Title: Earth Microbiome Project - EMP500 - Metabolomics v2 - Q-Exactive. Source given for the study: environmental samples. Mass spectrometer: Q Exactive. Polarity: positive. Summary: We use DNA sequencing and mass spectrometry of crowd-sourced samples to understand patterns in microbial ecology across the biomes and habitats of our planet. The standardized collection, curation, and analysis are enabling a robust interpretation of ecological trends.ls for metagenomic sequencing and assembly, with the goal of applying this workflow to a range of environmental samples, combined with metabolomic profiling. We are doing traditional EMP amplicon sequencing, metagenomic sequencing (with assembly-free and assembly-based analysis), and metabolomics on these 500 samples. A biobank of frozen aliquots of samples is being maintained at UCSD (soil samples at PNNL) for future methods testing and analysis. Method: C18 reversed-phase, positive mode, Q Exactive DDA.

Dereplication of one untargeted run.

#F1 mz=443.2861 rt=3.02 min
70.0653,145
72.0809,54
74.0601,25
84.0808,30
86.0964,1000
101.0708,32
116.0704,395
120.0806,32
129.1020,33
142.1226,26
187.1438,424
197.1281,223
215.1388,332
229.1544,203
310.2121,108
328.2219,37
Likely formula C21H38N4O6 ([M+H]+, ion C21H39N4O6+).
Candidates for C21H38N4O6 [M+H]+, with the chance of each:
- CCC(C)C(NC(=O)C(N)C(C)O)C(=O)NC(C(=O)N1CCCC1C(=O)O)C(C)CC (in silico), p=0.07
- CCC(C)C(NC(=O)C(N)C(C)O)C(=O)NC(CC(C)C)C(=O)N1CCCC1C(=O)O (in silico), p=0.04
- none of these, p=0.89
Peak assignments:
- 70.0653 = C4H8N+
- 72.0809 = C4H10N+
- 86.0964 = C5H12N+
- 116.0704 = C5H10NO2+
- 187.1438 = C9H19N2O2+
- 197.1281 = C10H17N2O2+
- 215.1388 = C10H19N2O3+
- 229.1544 = C11H21N2O3+
- 310.2121 = C16H28N3O3+

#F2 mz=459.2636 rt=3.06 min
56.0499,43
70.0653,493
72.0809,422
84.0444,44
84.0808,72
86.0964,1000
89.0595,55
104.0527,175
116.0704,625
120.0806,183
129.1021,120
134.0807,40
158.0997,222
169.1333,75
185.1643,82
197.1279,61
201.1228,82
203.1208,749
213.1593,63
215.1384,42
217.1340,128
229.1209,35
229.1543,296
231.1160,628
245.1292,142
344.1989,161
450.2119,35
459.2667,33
Likely formula C21H38N4O5S ([M+H]+, ion C21H39N4O5S+).
Peak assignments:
- 56.0499 = C3H6N+
- 70.0653 = C4H8N+
- 72.0809 = C4H10N+
- 84.0444 = C4H6NO+
- 84.0808 = C5H10N+
- 86.0964 = C5H12N+
- 104.0527 = C4H10NS+
- 116.0704 = C5H10NO2+
- 120.0806 = C8H10N+
- 129.1021 = C6H13N2O+
- 158.0997 = C8H16NS+
- 169.1333 = C9H17N2O+
- 185.1643 = C10H21N2O+
- 197.1279 = C10H17N2O2+
- 201.1228 = C9H17N2O3+
- 203.1208 = C9H19N2OS+
- 213.1593 = C11H21N2O2+
- 215.1384 = C10H19N2O3+
- 217.1340 = C13H17N2O+
- 229.1543 = C11H21N2O3+
- 245.1292 = C14H17N2O2+
- 344.1989 = C16H30N3O3S+
- 459.2667 = C21H39N4O5S+ precursor

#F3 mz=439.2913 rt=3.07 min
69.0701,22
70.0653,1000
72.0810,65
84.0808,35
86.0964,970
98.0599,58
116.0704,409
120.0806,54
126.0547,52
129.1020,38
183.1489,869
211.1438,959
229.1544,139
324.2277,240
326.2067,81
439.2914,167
Likely formula C22H38N4O5 ([M+H]+, ion C22H39N4O5+). Likely class: Polypeptides.
Candidates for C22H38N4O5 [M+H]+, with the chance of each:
- CC(C)CC(N)C(=O)N1CCCC1C(=O)N1CCCC1C(=O)NC(CC(C)C)C(=O)O, p=0.04
- CCC(C)C(NC(=O)C1CCCN1C(=O)C1CCCN1C(=O)C(N)CC(C)C)C(=O)O (in silico), p=0.04
- CCC(C)C(N)C(=O)N1CCCC1C(=O)N1CCCC1C(=O)NC(C(=O)O)C(C)CC (in silico), p=0.03
- CCC(C)C(N)C(=O)N1CCCC1C(=O)N1CCCC1C(=O)NC(CC(C)C)C(=O)O (in silico), p=0.03
- none of these, p=0.86
Peak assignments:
- 70.0653 = C4H8N+
- 72.0810 = C4H10N+
- 86.0964 = C5H12N+
- 98.0599 = C5H8NO+
- 116.0704 = C5H10NO2+
- 120.0806 = C8H10N+
- 126.0547 = C6H8NO2+
- 183.1489 = C10H19N2O+
- 211.1438 = C11H19N2O2+
- 229.1544 = C11H21N2O3+
- 324.2277 = C17H30N3O3+
- 326.2067 = C16H28N3O4+
- 439.2914 = C22H39N4O5+ precursor

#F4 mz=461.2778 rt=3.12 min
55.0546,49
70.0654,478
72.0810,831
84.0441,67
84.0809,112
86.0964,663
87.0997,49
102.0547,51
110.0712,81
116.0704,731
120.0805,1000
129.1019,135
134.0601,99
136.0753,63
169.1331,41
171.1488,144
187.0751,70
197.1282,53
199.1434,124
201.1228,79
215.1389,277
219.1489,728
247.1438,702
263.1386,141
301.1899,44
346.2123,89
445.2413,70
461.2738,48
Likely formula C24H36N4O5 ([M+H]+, ion C24H37N4O5+). Likely class: Polypeptides.
Candidates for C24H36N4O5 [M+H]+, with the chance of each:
- CC(C)C(NC(=O)C(N)Cc1ccccc1)C(=O)NC(C(=O)N1CCCC1C(=O)O)C(C)C (in silico), p=0.13
- CC(C)C(N)C(=O)NC(Cc1ccccc1)C(=O)NC(C(=O)N1CCCC1C(=O)O)C(C)C (in silico), p=0.03
- none of these, p=0.84
Peak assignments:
- 55.0546 = C4H7+
- 70.0654 = C4H8N+
- 72.0810 = C4H10N+
- 84.0441 = C4H6NO+
- 84.0809 = C5H10N+
- 86.0964 = C5H12N+
- 102.0547 = C4H8NO2+
- 110.0712 = C5H8N3+
- 116.0704 = C5H10NO2+
- 120.0805 = C8H10N+
- 129.1019 = C6H13N2O+
- 134.0601 = C8H8NO+
- 136.0753 = C8H10NO+
- 169.1331 = C9H17N2O+
- 171.1488 = C9H19N2O+
- 187.0751 = C12H11O2+
- 197.1282 = C10H17N2O2+
- 199.1434 = C10H19N2O2+
- 201.1228 = C9H17N2O3+
- 215.1389 = C10H19N2O3+
- 219.1489 = C13H19N2O+
- 247.1438 = C14H19N2O2+
- 263.1386 = C14H19N2O3+
- 301.1899 = C18H25N2O2+
- 346.2123 = C19H28N3O3+
- 461.2738 = C24H37N4O5+ precursor

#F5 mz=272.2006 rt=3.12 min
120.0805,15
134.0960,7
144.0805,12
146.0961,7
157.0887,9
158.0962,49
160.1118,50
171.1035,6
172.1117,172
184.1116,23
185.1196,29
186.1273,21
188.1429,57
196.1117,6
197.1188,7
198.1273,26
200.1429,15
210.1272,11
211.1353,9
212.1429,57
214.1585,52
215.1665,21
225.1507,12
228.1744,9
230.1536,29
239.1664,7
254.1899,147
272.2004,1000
Likely formula C18H25NO ([M+H]+, ion C18H26NO+).
Peak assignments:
- 120.0805 = C8H10N+
- 134.0960 = C9H12N+
- 144.0805 = C10H10N+
- 146.0961 = C10H12N+
- 158.0962 = C11H12N+
- 160.1118 = C11H14N+
- 172.1117 = C12H14N+
- 184.1116 = C13H14N+ (C5H12O lost)
- 185.1196 = C13H15N+•
- 186.1273 = C13H16N+ (C5H10O lost)
- 188.1429 = C13H18N+ (C5H8O lost)
- 198.1273 = C14H16N+ (C4H10O lost)
- 200.1429 = C14H18N+ (C4H8O lost)
- 210.1272 = C15H16N+ (C3H10O lost)
- 212.1429 = C15H18N+ (C3H8O lost)
- 214.1585 = C15H20N+ (C3H6O lost)
- 215.1665 = C15H21N+•
- 228.1744 = C16H22N+ (C2H4O lost)
- 230.1536 = C15H20NO+ (C3H6 lost)
- 254.1899 = C18H24N+ (H2O lost)
- 272.2004 = C18H26NO+ precursor

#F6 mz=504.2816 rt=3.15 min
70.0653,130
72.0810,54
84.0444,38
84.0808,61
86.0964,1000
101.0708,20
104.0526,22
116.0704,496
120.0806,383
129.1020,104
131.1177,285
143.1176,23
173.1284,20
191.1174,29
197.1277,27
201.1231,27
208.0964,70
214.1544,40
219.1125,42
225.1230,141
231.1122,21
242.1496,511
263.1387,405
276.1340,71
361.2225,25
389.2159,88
Likely formula C25H37N5O6 ([M+H]+, ion C25H38N5O6+).
Candidates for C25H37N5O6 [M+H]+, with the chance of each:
- CC(C)CC(N)C(=O)NC(CCC(N)=O)C(=O)NC(Cc1ccccc1)C(=O)N1CCCC1C(=O)O (in silico), p=0.18
- none of these, p=0.82
Peak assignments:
- 70.0653 = C4H8N+
- 72.0810 = C4H10N+
- 84.0808 = C5H10N+
- 86.0964 = C5H12N+
- 116.0704 = C5H10NO2+
- 120.0806 = C8H10N+
- 129.1020 = C6H13N2O+
- 131.1177 = C6H15N2O+
- 208.0964 = C11H14NO3+
- 219.1125 = C12H15N2O2+
- 225.1230 = C11H17N2O3+
- 242.1496 = C11H20N3O3+
- 263.1387 = C14H19N2O3+
- 276.1340 = C14H18N3O3+

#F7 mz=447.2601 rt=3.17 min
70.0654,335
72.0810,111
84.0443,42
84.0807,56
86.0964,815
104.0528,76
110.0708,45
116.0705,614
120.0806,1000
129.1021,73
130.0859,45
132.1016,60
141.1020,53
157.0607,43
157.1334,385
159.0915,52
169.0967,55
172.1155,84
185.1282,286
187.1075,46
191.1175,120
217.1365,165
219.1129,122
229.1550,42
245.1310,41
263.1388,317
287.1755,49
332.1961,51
Likely formula C23H34N4O5 ([M+H]+, ion C23H35N4O5+). Likely class: Polypeptides.
Peak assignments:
- 70.0654 = C4H8N+
- 72.0810 = C4H10N+
- 84.0443 = C4H6NO+
- 84.0807 = C5H10N+
- 86.0964 = C5H12N+
- 110.0708 = C5H8N3+
- 116.0705 = C5H10NO2+
- 120.0806 = C8H10N+
- 129.1021 = C6H13N2O+
- 130.0859 = C6H12NO2+
- 132.1016 = C6H14NO2+
- 141.1020 = C7H13N2O+
- 157.0607 = C6H9N2O3+
- 157.1334 = C8H17N2O+
- 159.0915 = C10H11N2+
- 169.0967 = C8H13N2O2+
- 185.1282 = C9H17N2O2+
- 187.1075 = C8H15N2O3+
- 191.1175 = C11H15N2O+
- 219.1129 = C12H15N2O2+
- 229.1550 = C11H21N2O3+
- 263.1388 = C14H19N2O3+
- 287.1755 = C17H23N2O2+
- 332.1961 = C18H26N3O3+

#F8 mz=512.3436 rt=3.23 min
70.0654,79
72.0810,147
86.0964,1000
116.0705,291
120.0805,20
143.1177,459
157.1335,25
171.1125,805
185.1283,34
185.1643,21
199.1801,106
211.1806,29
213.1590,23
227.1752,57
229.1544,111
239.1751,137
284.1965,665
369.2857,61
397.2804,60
Likely formula C25H45N5O6 ([M+H]+, ion C25H46N5O6+).
Peak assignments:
- 70.0654 = C4H8N+
- 72.0810 = C4H10N+
- 86.0964 = C5H12N+
- 116.0705 = C5H10NO2+
- 143.1177 = C7H15N2O+
- 171.1125 = C8H15N2O2+
- 199.1801 = C11H23N2O+
- 227.1752 = C12H23N2O2+
- 229.1544 = C11H21N2O3+
- 239.1751 = C13H23N2O2+
- 284.1965 = C14H26N3O3+
- 369.2857 = C19H37N4O3+
- 397.2804 = C20H37N4O4+

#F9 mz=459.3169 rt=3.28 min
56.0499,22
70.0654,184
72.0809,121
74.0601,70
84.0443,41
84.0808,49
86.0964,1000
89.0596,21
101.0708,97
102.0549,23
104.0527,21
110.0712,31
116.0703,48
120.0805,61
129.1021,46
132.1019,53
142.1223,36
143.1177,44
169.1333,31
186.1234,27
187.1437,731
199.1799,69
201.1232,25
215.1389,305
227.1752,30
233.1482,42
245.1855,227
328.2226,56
Likely formula C22H42N4O6 ([M+H]+, ion C22H43N4O6+).
Peak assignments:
- 70.0654 = C4H8N+
- 72.0809 = C4H10N+
- 74.0601 = C3H8NO+
- 84.0443 = C4H6NO+
- 84.0808 = C5H10N+
- 86.0964 = C5H12N+
- 101.0708 = C4H9N2O+
- 116.0703 = C5H10NO2+
- 120.0805 = C8H10N+
- 129.1021 = C6H13N2O+
- 132.1019 = C6H14NO2+
- 143.1177 = C7H15N2O+
- 187.1437 = C9H19N2O2+
- 199.1799 = C11H23N2O+
- 215.1389 = C10H19N2O3+
- 245.1855 = C12H25N2O3+
- 328.2226 = C16H30N3O4+

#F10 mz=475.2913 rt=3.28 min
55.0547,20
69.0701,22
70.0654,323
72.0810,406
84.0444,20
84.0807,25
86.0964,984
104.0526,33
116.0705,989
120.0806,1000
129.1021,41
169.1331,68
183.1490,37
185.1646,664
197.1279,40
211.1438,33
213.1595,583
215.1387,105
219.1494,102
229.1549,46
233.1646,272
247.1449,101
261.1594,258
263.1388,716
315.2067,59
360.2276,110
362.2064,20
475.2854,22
Likely formula C25H38N4O5 ([M+H]+, ion C25H39N4O5+).
Peak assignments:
- 70.0654 = C4H8N+
- 72.0810 = C4H10N+
- 86.0964 = C5H12N+
- 116.0705 = C5H10NO2+
- 120.0806 = C8H10N+
- 129.1021 = C6H13N2O+
- 169.1331 = C9H17N2O+
- 185.1646 = C10H21N2O+
- 213.1595 = C11H21N2O2+
- 215.1387 = C10H19N2O3+
- 219.1494 = C13H19N2O+
- 229.1549 = C11H21N2O3+
- 233.1646 = C14H21N2O+
- 247.1449 = C14H19N2O2+
- 261.1594 = C15H21N2O2+
- 263.1388 = C14H19N2O3+
- 315.2067 = C19H27N2O2+
- 360.2276 = C20H30N3O3+
- 475.2854 = C25H39N4O5+ precursor

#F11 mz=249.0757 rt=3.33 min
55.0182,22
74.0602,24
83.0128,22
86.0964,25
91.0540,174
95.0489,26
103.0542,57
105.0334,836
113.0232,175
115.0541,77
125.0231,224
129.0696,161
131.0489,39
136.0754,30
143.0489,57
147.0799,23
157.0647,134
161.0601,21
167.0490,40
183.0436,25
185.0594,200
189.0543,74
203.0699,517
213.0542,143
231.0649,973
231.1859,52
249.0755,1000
Likely formula C13H12O5 ([M+H]+, ion C13H13O5+).
Candidates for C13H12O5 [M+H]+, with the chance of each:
- O=c1cc(CO)oc(C(O)c2ccccc2)c1O, p=0.45
- O=c1cc(C(O)C(O)c2ccccc2)occ1O (in silico), p=0.04
- none of these, p=0.51
Peak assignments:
- 91.0540 = C7H7+
- 103.0542 = C8H7+
- 105.0334 = C7H5O+
- 113.0232 = C5H5O3+
- 115.0541 = C9H7+
- 125.0231 = C6H5O3+
- 129.0696 = C10H9+
- 131.0489 = C9H7O+
- 143.0489 = C10H7O+
- 157.0647 = C11H9O+ (C2H4O4 lost)
- 167.0490 = C12H7O+ (CH6O4 lost)
- 185.0594 = C12H9O2+ (CH2O2 + H2O lost)
- 189.0543 = C11H9O3+ (C2H4O2 lost)
- 203.0699 = C12H11O3+ (CH2O2 lost)
- 213.0542 = C13H9O3+ (2 H2O lost)
- 231.0649 = C13H11O4+ (H2O lost)
- 249.0755 = C13H13O5+ precursor

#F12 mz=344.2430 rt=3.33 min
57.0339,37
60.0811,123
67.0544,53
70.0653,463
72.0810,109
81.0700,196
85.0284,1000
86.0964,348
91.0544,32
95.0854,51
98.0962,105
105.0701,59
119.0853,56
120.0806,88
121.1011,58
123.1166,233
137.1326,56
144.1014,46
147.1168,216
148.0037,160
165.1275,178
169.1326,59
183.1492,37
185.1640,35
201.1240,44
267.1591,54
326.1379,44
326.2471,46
Fragments are those of a acylcarnitine. Mass fits CAR 11:1;O, C18H33NO5, as [M+H]+. Only the carbons, unsaturation and extra oxygens of the chain are known.
Peak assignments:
- 60.0811 = C3H10N+
- 67.0544 = C5H7+
- 70.0653 = C4H8N+
- 72.0810 = C4H10N+
- 81.0700 = C6H9+
- 85.0284 = C4H5O2+
- 86.0964 = C5H12N+
- 95.0854 = C7H11+
- 98.0962 = C6H12N+
- 105.0701 = C8H9+
- 119.0853 = C9H11+
- 120.0806 = C8H10N+
- 121.1011 = C9H13+
- 123.1166 = C9H15+
- 137.1326 = C10H17+
- 144.1014 = C7H14NO2+
- 147.1168 = C11H15+
- 165.1275 = C11H17O+
- 267.1591 = C15H23O4+ (C3H11NO lost)

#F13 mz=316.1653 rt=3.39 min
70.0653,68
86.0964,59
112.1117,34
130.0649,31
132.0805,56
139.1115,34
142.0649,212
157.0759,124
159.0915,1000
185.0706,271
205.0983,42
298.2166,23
Tentative composition C17H22N3O3+.
Peak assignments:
- 70.0653 = C4H8N+
- 86.0964 = C5H12N+
- 132.0805 = C9H10N+
- 142.0649 = C10H8N+
- 157.0759 = C10H9N2+
- 159.0915 = C10H11N2+
- 185.0706 = C11H9N2O+

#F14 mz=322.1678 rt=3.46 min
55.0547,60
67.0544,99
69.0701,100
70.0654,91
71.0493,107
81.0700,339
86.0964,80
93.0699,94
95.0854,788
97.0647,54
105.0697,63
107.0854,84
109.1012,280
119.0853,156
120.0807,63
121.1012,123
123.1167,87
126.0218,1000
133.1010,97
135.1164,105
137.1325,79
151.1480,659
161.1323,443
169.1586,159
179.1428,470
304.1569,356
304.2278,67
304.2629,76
Likely formula C14H27NO5S ([M+H]+, ion C14H28NO5S+).
Candidates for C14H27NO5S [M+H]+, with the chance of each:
- CC(=O)CCCCCCCCCC(=O)NCCS(=O)(=O)O (in silico), p=0.17
- none of these, p=0.83
Peak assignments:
- 55.0547 = C4H7+
- 67.0544 = C5H7+
- 69.0701 = C5H9+
- 70.0654 = C4H8N+
- 71.0493 = C4H7O+
- 81.0700 = C6H9+
- 86.0964 = C5H12N+
- 93.0699 = C7H9+
- 95.0854 = C7H11+
- 97.0647 = C6H9O+
- 105.0697 = C8H9+
- 107.0854 = C8H11+
- 109.1012 = C8H13+
- 119.0853 = C9H11+
- 120.0807 = C8H10N+
- 121.1012 = C9H13+
- 123.1167 = C9H15+
- 126.0218 = C2H8NO3S+
- 133.1010 = C10H13+
- 135.1164 = C10H15+
- 137.1325 = C10H17+
- 151.1480 = C11H19+
- 161.1323 = C12H17+
- 169.1586 = C11H21O+
- 179.1428 = C12H19O+
- 304.1569 = C14H26NO4S+ (H2O lost)

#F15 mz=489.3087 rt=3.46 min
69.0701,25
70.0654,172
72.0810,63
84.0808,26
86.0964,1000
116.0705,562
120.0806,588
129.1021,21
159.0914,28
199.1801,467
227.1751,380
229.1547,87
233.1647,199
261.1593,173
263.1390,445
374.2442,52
Likely formula C26H40N4O5 ([M+H]+, ion C26H41N4O5+). Likely class: Polypeptides.
Candidates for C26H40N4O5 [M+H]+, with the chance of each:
- CCC(C)C(N)C(=O)NC(Cc1ccccc1)C(=O)NC(C(=O)N1CCCC1C(=O)O)C(C)CC (in silico), p=0.09
- CCC(C)C(N)C(=O)NC(Cc1ccccc1)C(=O)NC(CC(C)C)C(=O)N1CCCC1C(=O)O (in silico), p=0.03
- CCC(C)C(NC(=O)C(Cc1ccccc1)NC(=O)C(N)CC(C)C)C(=O)N1CCCC1C(=O)O (in silico), p=0.03
- none of these, p=0.85
Peak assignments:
- 70.0654 = C4H8N+
- 72.0810 = C4H10N+
- 86.0964 = C5H12N+
- 116.0705 = C5H10NO2+
- 120.0806 = C8H10N+
- 199.1801 = C11H23N2O+
- 227.1751 = C12H23N2O2+
- 229.1547 = C11H21N2O3+
- 233.1647 = C14H21N2O+
- 261.1593 = C15H21N2O2+
- 263.1390 = C14H19N2O3+
- 374.2442 = C21H32N3O3+

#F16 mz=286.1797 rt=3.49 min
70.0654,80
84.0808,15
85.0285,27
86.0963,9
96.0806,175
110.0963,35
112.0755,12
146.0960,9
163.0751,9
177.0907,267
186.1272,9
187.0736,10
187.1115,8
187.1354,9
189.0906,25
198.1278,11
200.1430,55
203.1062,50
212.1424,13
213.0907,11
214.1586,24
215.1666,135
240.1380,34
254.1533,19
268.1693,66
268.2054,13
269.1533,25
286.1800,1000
Composition C18H24NO2+; not identified further.
Peak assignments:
- 70.0654 = C4H8N+
- 84.0808 = C5H10N+
- 85.0285 = C4H5O2+
- 96.0806 = C6H10N+
- 110.0963 = C7H12N+
- 112.0755 = C6H10NO+
- 177.0907 = C11H13O2+
- 189.0906 = C12H13O2+ (C6H11N lost)
- 198.1278 = C14H16N+ (C4H8O2 lost)
- 200.1430 = C14H18N+ (C4H6O2 lost)
- 203.1062 = C13H15O2+ (C5H9N lost)
- 212.1424 = C15H18N+ (C3H6O2 lost)
- 213.0907 = C14H13O2+ (C4H11N lost)
- 214.1586 = C15H20N+ (C3H4O2 lost)
- 215.1666 = C15H21N+•
- 240.1380 = C16H18NO+ (C2H6O lost)
- 254.1533 = C17H20NO+ (CH4O lost)
- 268.1693 = C18H22NO+ (H2O lost)
- 269.1533 = C18H21O2+ (NH3 lost)
- 286.1800 = C18H24NO2+ precursor

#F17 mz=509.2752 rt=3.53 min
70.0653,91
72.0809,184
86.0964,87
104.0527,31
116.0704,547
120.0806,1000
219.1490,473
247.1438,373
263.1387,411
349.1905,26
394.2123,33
Likely formula C28H36N4O5 ([M+H]+, ion C28H37N4O5+).
Candidates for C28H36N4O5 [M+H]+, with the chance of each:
- CC(C)C(NC(=O)C(N)Cc1ccccc1)C(=O)NC(Cc1ccccc1)C(=O)N1CCCC1C(=O)O (in silico), p=0.21
- none of these, p=0.79
Peak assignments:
- 70.0653 = C4H8N+
- 72.0809 = C4H10N+
- 86.0964 = C5H12N+
- 116.0704 = C5H10NO2+
- 120.0806 = C8H10N+
- 219.1490 = C13H19N2O+
- 247.1438 = C14H19N2O2+
- 263.1387 = C14H19N2O3+

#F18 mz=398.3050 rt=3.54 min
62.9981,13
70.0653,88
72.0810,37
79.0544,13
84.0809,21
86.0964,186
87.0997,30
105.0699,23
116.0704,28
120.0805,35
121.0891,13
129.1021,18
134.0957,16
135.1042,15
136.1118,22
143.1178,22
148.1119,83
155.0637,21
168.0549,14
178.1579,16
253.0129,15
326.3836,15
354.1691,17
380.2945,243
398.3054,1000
Tentative composition C26H40NO2+.
Peak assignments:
- 70.0653 = C4H8N+
- 72.0810 = C4H10N+
- 79.0544 = C6H7+
- 84.0809 = C5H10N+
- 86.0964 = C5H12N+
- 105.0699 = C8H9+
- 116.0704 = C5H10NO2+
- 120.0805 = C8H10N+
- 134.0957 = C9H12N+
- 136.1118 = C9H14N+
- 148.1119 = C10H14N+
- 178.1579 = C12H20N+
- 380.2945 = C26H38NO+ (H2O lost)
- 398.3054 = C26H40NO2+ precursor

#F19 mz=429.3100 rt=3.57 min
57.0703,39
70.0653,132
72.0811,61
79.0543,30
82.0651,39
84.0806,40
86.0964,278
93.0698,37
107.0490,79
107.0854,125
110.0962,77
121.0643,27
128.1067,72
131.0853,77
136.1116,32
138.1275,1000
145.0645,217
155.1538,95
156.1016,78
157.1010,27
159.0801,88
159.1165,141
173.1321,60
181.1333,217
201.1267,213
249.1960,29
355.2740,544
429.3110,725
Composition C26H41N2O3+; not identified further.
Peak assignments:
- 70.0653 = C4H8N+
- 72.0811 = C4H10N+
- 86.0964 = C5H12N+
- 107.0490 = C7H7O+
- 107.0854 = C8H11+
- 110.0962 = C7H12N+
- 128.1067 = C7H14NO+
- 131.0853 = C10H11+
- 138.1275 = C9H16N+
- 145.0645 = C10H9O+
- 155.1538 = C9H19N2+
- 156.1016 = C8H14NO2+
- 159.0801 = C11H11O+
- 159.1165 = C12H15+
- 173.1321 = C13H17+
- 181.1333 = C10H17N2O+
- 201.1267 = C14H17O+
- 355.2740 = C23H35N2O+ (C3H6O2 lost)
- 429.3110 = C26H41N2O3+ precursor

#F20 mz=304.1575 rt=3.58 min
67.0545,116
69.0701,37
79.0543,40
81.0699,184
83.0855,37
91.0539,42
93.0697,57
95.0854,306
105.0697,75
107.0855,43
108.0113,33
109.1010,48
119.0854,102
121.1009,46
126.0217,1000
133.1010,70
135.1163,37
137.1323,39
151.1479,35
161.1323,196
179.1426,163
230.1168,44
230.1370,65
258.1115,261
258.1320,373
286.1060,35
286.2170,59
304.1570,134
Composition C14H26NO4S+; not identified further.
Peak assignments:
- 67.0545 = C5H7+
- 81.0699 = C6H9+
- 91.0539 = C7H7+
- 93.0697 = C7H9+
- 95.0854 = C7H11+
- 105.0697 = C8H9+
- 107.0855 = C8H11+
- 109.1010 = C8H13+
- 119.0854 = C9H11+
- 121.1009 = C9H13+
- 126.0217 = C2H8NO3S+
- 133.1010 = C10H13+
- 161.1323 = C12H17+
- 179.1426 = C12H19O+
- 304.1570 = C14H26NO4S+ precursor

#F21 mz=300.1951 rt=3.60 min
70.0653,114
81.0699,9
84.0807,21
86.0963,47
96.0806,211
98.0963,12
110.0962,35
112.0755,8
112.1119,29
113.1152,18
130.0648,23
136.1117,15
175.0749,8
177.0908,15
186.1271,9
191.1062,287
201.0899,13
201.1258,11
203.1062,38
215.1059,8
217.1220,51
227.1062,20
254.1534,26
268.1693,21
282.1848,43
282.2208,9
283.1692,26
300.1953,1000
Composition C19H26NO2+; not identified further.
Peak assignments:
- 70.0653 = C4H8N+
- 84.0807 = C5H10N+
- 86.0963 = C5H12N+
- 96.0806 = C6H10N+
- 98.0963 = C6H12N+
- 110.0962 = C7H12N+
- 112.1119 = C7H14N+
- 130.0648 = C9H8N+
- 136.1117 = C9H14N+
- 177.0908 = C11H13O2+
- 191.1062 = C12H15O2+
- 201.0899 = C13H13O2+ (C6H13N lost)
- 203.1062 = C13H15O2+ (C6H11N lost)
- 217.1220 = C14H17O2+ (C5H9N lost)
- 227.1062 = C15H15O2+ (C4H11N lost)
- 254.1534 = C17H20NO+ (C2H6O lost)
- 268.1693 = C18H22NO+ (CH4O lost)
- 282.1848 = C19H24NO+ (H2O lost)
- 283.1692 = C19H23O2+ (NH3 lost)
- 300.1953 = C19H26NO2+ precursor

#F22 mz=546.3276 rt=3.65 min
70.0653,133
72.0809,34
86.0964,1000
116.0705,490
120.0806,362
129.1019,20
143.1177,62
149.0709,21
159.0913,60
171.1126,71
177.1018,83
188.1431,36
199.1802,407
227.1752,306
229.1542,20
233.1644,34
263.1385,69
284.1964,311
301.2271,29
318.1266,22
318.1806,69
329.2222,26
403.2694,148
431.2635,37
Likely formula C28H43N5O6 ([M+H]+, ion C28H44N5O6+).
Candidates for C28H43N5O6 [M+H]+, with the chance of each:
- CC(C)CC(N)C(=O)NC(CC(C)C)C(=O)NCC(=O)NC(Cc1ccccc1)C(=O)N1CCCC1C(=O)O (in silico), p=0.14
- CCC(C)C(NC(=O)C(N)CC(C)C)C(=O)NCC(=O)NC(Cc1ccccc1)C(=O)N1CCCC1C(=O)O (in silico), p=0.03
- none of these, p=0.83
Peak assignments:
- 70.0653 = C4H8N+
- 86.0964 = C5H12N+
- 116.0705 = C5H10NO2+
- 120.0806 = C8H10N+
- 143.1177 = C7H15N2O+
- 159.0913 = C10H11N2+
- 171.1126 = C8H15N2O2+
- 177.1018 = C10H13N2O+
- 199.1802 = C11H23N2O+
- 227.1752 = C12H23N2O2+
- 263.1385 = C14H19N2O3+
- 284.1964 = C14H26N3O3+
- 318.1806 = C17H24N3O3+
- 403.2694 = C22H35N4O3+
